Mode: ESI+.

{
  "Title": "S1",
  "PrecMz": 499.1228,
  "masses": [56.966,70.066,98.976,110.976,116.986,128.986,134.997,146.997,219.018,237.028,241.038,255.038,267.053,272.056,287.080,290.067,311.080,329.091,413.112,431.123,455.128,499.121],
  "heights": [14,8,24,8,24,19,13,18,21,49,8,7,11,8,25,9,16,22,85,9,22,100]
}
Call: Not annotated. Collision energy 27.5.

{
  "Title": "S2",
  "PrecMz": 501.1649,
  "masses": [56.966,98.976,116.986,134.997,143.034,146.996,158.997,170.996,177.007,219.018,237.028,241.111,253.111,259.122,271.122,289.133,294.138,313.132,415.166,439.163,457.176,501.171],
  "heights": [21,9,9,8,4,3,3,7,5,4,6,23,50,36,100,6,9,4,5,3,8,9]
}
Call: No annotation. Collision energy 27.5.

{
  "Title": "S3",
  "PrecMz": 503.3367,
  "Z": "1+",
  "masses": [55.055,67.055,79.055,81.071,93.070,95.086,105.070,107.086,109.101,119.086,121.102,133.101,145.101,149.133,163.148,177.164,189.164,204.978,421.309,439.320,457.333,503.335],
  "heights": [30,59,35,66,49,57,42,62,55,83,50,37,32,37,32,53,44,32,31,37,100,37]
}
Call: Ion C30H47O6+, likely [M+H]+ of C30H46O6; structure open. Collision energy 27.5.
Peak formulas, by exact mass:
503.335 precursor
457.333 C29H45O4+
189.164 C14H21+
177.164 C13H21+
163.148 C12H19+
149.133 C11H17+
145.101 C11H13+
133.101 C10H13+
121.102 C9H13+
119.086 C9H11+
109.101 C8H13+
107.086 C8H11+
105.070 C8H9+
95.086 C7H11+
93.070 C7H9+
81.071 C6H9+
79.055 C6H7+
67.055 C5H7+
55.055 C4H7+
Candidates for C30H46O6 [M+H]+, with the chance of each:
0.08 Medicagenic acid, CC1(C)CCC2(C(=O)O)CCC3(C)C(=CCC4C5(C)CC(O)C(O)C(C)(C(=O)O)C5CCC43C)C2C1
0.06 ilexgeninA, CC1CCC2(C(=O)O)CCC3(C)C(=CCC4C5(C)CCC(O)C(C)(C(=O)O)C5CCC43C)C2C1(C)O
0.03 CC1CCC2(C(=O)O)CCC3(C)C(=CC(=O)C4C5(C)CC(O)C(O)C(C)(C)C5CCC43C)C2C1(C)O
0.03 CC1CCC2(C(=O)O)CCC3(C(=O)O)C(=CCC4C5(C)CC(O)C(O)C(C)(C)C5CCC43C)C2C1C
0.80 not listed

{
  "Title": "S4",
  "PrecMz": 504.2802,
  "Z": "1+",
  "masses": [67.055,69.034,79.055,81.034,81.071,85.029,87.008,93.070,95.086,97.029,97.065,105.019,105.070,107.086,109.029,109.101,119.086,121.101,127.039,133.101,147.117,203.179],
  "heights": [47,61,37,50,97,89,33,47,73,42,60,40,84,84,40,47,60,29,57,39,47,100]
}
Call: Ion C24H42NO10+, likely [M+NH4]+ of C24H38O10; structure open. Collision energy 27.5.
Peak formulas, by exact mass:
203.179 C15H23+
147.117 C11H15+
133.101 C10H13+
127.039 C6H7O3+
121.101 C9H13+
119.086 C9H11+
109.101 C8H13+
109.029 C6H5O2+
107.086 C8H11+
105.070 C8H9+
105.019 C3H5O4+
97.065 C6H9O+
97.029 C5H5O2+
95.086 C7H11+
93.070 C7H9+
87.008 C3H3O3+
85.029 C4H5O2+
81.071 C6H9+
81.034 C5H5O+
79.055 C6H7+
69.034 C4H5O+
67.055 C5H7+

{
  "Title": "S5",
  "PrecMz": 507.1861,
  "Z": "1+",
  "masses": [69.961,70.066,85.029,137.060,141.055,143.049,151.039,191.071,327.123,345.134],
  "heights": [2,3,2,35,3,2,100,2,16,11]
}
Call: Ion formula C25H31O11+; adduct and structure open. Collision energy 27.5.
Peak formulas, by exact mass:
345.134 C19H21O6+
327.123 C19H19O5+
151.039 C8H7O3+
137.060 C8H9O2+

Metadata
Organism listed for the study: Taraxacum mongolicum
Mass spectrometer: Q Exactive
Data set: Reference metabolome of Taraxacum mongolicum, several tissues, redundant spectra removed
